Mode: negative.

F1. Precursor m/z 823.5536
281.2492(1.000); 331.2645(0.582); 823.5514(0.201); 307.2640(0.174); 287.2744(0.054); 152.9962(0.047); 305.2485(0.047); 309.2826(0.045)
Level 3: PG 18:1_22:4 | C46H81O10P | [M-H]-. Double-bond positions are not determined.
Assigned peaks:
- 152.9962: C3H6O5P-
- 281.2492: C18H33O2-
- 287.2744: C21H35-
- 305.2485: C20H33O2-
- 307.2640: C20H35O2-
- 331.2645: C22H35O2-
- 823.5514: C46H80O10P- (precursor)

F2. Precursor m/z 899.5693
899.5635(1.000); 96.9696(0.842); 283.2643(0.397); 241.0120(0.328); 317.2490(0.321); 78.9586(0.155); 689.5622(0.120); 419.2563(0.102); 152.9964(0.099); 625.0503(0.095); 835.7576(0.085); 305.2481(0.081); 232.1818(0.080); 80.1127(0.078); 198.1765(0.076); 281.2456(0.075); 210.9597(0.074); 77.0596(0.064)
PI 18:0_21:4, C48H85O13P, [M-H]-; phosphatidylinositol by its class-specific fragments.
Assigned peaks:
- 78.9586: O3P-
- 96.9696: H2O4P-
- 152.9964: C3H6O5P-
- 241.0120: C6H10O8P-
- 283.2643: C18H35O2-
- 305.2481: C20H33O2-
- 317.2490: C21H33O2-
- 419.2563: C21H40O6P-
- 899.5635: C48H84O13P- (precursor)

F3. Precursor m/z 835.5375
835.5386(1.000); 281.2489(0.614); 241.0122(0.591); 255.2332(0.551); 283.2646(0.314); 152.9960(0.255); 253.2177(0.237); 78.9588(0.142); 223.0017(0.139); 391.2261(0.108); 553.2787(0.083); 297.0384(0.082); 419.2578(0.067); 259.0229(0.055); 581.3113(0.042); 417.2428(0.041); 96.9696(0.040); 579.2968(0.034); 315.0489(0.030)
PI 34:1, C43H81O13P, [M-H]-; phosphatidylinositol by its class-specific fragments.
Assigned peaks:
- 78.9588: O3P-
- 96.9696: H2O4P-
- 152.9960: C3H6O5P-
- 223.0017: C6H8O7P-
- 241.0122: C6H10O8P-
- 253.2177: C16H29O2-
- 255.2332: C16H31O2-
- 259.0229: C6H12O9P-
- 281.2489: C18H33O2-
- 283.2646: C18H35O2-
- 297.0384: C9H14O9P-
- 315.0489: C9H16O10P-
- 391.2261: C19H36O6P-
- 419.2578: C21H40O6P-
- 553.2787: C25H46O11P-
- 581.3113: C27H50O11P-
- 835.5386: C43H80O13P- (precursor)

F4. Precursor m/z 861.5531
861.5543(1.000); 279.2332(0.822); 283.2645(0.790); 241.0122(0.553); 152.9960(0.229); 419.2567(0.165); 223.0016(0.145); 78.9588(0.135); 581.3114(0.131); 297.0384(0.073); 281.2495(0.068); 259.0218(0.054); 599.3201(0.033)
Head-group and chain ions give phosphatidylinositol: PI 18:0_18:2, C45H83O13P, [M-H]-. Chain lengths come from the fragments; sn-positions and double-bond positions are open.
Assigned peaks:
- 78.9588: O3P-
- 152.9960: C3H6O5P-
- 223.0016: C6H8O7P-
- 241.0122: C6H10O8P-
- 259.0218: C6H12O9P-
- 279.2332: C18H31O2-
- 281.2495: C18H33O2-
- 283.2645: C18H35O2-
- 297.0384: C9H14O9P-
- 419.2567: C21H40O6P-
- 581.3114: C27H50O11P-
- 599.3201: C27H52O12P-
- 861.5543: C45H82O13P- (precursor)

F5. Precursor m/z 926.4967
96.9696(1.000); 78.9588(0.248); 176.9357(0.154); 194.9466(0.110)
No annotation.

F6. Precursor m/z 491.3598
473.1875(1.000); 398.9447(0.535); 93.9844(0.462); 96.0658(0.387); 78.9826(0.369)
No confident match or formula.

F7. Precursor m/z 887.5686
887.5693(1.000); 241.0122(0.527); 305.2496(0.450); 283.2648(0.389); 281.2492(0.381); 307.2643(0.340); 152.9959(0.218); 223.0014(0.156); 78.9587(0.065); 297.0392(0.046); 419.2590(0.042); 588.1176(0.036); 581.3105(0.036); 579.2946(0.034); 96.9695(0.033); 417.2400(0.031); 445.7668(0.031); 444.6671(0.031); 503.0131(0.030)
Lipid: PI 38:3 (C47H85O13P, [M-H]-). Only the total of carbons and double bonds is known.
Assigned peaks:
- 78.9587: O3P-
- 96.9695: H2O4P-
- 152.9959: C3H6O5P-
- 223.0014: C6H8O7P-
- 241.0122: C6H10O8P-
- 281.2492: C18H33O2-
- 283.2648: C18H35O2-
- 297.0392: C9H14O9P-
- 305.2496: C20H33O2-
- 307.2643: C20H35O2-
- 417.2400: C21H38O6P-
- 419.2590: C28H35O3-
- 579.2946: C27H48O11P-
- 581.3105: C27H50O11P-
- 887.5693: C47H84O13P- (precursor)

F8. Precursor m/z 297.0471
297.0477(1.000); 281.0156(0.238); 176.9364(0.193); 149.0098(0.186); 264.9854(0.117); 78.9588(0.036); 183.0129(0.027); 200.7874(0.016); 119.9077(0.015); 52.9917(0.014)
Unassigned.

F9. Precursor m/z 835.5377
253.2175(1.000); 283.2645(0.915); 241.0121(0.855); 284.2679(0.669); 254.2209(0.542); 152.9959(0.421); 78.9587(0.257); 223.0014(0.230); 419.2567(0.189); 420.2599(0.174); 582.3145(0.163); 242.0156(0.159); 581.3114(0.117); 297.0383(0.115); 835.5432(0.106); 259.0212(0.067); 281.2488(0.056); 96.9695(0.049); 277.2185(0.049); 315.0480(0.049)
Level 3: PI 16:1_18:0 | C43H81O13P | [M-H]-.
Assigned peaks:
- 78.9587: O3P-
- 96.9695: H2O4P-
- 152.9959: C3H6O5P-
- 223.0014: C6H8O7P-
- 241.0121: C6H10O8P-
- 253.2175: C16H29O2-
- 277.2185: C18H29O2-
- 281.2488: C18H33O2-
- 283.2645: C18H35O2-
- 297.0383: C9H14O9P-
- 315.0480: C9H16O10P-
- 419.2567: C21H40O6P-
- 581.3114: C27H50O11P-
- 835.5432: C43H80O13P- (precursor)

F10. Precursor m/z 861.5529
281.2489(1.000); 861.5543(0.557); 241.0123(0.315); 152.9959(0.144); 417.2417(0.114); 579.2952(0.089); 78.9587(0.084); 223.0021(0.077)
[M-H]- of PI 18:1_18:1, C45H83O13P (rule-based lipid annotation).
Assigned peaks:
- 78.9587: O3P-
- 152.9959: C3H6O5P-
- 223.0021: C6H8O7P-
- 241.0123: C6H10O8P-
- 281.2489: C18H33O2-
- 417.2417: C21H38O6P-
- 579.2952: C27H48O11P-
- 861.5543: C45H82O13P- (precursor)

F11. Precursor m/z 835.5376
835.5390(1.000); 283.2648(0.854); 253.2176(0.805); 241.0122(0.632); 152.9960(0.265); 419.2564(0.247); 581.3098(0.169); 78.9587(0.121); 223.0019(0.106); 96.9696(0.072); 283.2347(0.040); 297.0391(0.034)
Fragments are those of a phosphatidylinositol. Mass fits PI 16:1_18:0, C43H81O13P, as [M-H]-.
Assigned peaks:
- 78.9587: O3P-
- 96.9696: H2O4P-
- 152.9960: C3H6O5P-
- 223.0019: C6H8O7P-
- 241.0122: C6H10O8P-
- 253.2176: C16H29O2-
- 283.2648: C18H35O2-
- 297.0391: C9H14O9P-
- 419.2564: C21H40O6P-
- 581.3098: C27H50O11P-
- 835.5390: C43H80O13P- (precursor)

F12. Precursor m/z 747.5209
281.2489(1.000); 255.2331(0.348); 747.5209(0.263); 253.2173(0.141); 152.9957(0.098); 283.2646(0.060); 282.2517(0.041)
Level 3: PG 16:0_18:1 | C40H77O10P | [M-H]-.
Assigned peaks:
- 152.9957: C3H6O5P-
- 253.2173: C16H29O2-
- 255.2331: C16H31O2-
- 281.2489: C18H33O2-
- 283.2646: C18H35O2-
- 747.5209: C40H76O10P- (precursor)

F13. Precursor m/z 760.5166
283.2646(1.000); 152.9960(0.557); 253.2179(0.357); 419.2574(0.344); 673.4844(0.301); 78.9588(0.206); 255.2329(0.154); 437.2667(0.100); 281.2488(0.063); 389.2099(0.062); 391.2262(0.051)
Lipid: PS 16:1_18:0 (C40H76NO10P, [M-H]-).
Assigned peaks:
- 78.9588: O3P-
- 152.9960: C3H6O5P-
- 253.2179: C16H29O2-
- 255.2329: C16H31O2-
- 281.2488: C18H33O2-
- 283.2646: C18H35O2-
- 389.2099: C19H34O6P-
- 391.2262: C19H36O6P-
- 419.2574: C21H40O6P-
- 437.2667: C21H42O7P-

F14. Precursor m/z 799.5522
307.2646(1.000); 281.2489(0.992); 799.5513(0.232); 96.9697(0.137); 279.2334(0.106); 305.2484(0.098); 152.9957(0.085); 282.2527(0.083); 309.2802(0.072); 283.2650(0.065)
Level 3: PG 18:1_20:2 | C44H81O10P | [M-H]-.
Assigned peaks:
- 96.9697: H2O4P-
- 152.9957: C3H6O5P-
- 279.2334: C18H31O2-
- 281.2489: C18H33O2-
- 283.2650: C18H35O2-
- 305.2484: C20H33O2-
- 307.2646: C20H35O2-
- 309.2802: C20H37O2-
- 799.5513: C44H80O10P- (precursor)

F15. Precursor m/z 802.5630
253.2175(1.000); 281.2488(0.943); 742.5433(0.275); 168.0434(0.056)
[M+HCOO]- of PC 16:1_18:1, C42H80NO8P (rule-based lipid annotation).
Assigned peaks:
- 168.0434: C4H11NO4P-
- 253.2175: C16H29O2-
- 281.2488: C18H33O2-

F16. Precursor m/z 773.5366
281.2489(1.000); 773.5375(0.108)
phosphatidylglycerol (or its isomer BMP); PG 18:1_18:1; C42H79O10P; [M-H]-. Double-bond positions are not determined.
Assigned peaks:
- 281.2489: C18H33O2-
- 773.5375: C42H78O10P- (precursor)

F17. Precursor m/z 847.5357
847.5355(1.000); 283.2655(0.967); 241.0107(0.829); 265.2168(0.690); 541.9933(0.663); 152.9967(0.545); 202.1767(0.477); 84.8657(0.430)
phosphatidylinositol; PI 17:2_18:0; C44H81O13P; [M-H]-. Double-bond positions are not determined.
Assigned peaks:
- 152.9967: C3H6O5P-
- 265.2168: C17H29O2-
- 283.2655: C18H35O2-
- 847.5355: C44H80O13P- (precursor)

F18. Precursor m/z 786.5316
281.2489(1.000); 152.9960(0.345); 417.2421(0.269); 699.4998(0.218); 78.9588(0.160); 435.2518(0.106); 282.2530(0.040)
Head-group and chain ions give phosphatidylserine: PS 18:1_18:1, C42H78NO10P, [M-H]-. Chain lengths come from the fragments; sn-positions and double-bond positions are open.
Assigned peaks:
- 78.9588: O3P-
- 152.9960: C3H6O5P-
- 281.2489: C18H33O2-
- 417.2421: C21H38O6P-
- 435.2518: C21H40O7P-

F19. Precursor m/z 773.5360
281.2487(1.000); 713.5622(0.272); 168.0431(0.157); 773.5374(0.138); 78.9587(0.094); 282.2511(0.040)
[M-H]- of PG 18:1_18:1, C42H79O10P (rule-based lipid annotation).
Assigned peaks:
- 78.9587: O3P-
- 168.0431: C8H8O4-•
- 281.2487: C18H33O2-
- 773.5374: C42H78O10P- (precursor)

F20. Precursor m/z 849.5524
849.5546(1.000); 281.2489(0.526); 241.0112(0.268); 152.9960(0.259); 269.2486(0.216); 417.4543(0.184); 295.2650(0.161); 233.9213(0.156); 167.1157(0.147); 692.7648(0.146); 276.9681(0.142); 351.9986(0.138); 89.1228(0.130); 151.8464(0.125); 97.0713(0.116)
phosphatidylinositol; PI 17:0_18:1; C44H83O13P; [M-H]-.
Assigned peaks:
- 152.9960: C3H6O5P-
- 241.0112: C6H10O8P-
- 269.2486: C17H33O2-
- 281.2489: C18H33O2-
- 295.2650: C19H35O2-
- 849.5546: C44H82O13P- (precursor)

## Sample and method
Organism or sample type: Homo sapiens
Acquired on: Thermo Q Exactive Orbitrap
Strain: LNCaP AI
Material: LNCaP AI cells
Extract: butanol-methanol (1:1)
Method: negative polarity, reversed-phase C18
Run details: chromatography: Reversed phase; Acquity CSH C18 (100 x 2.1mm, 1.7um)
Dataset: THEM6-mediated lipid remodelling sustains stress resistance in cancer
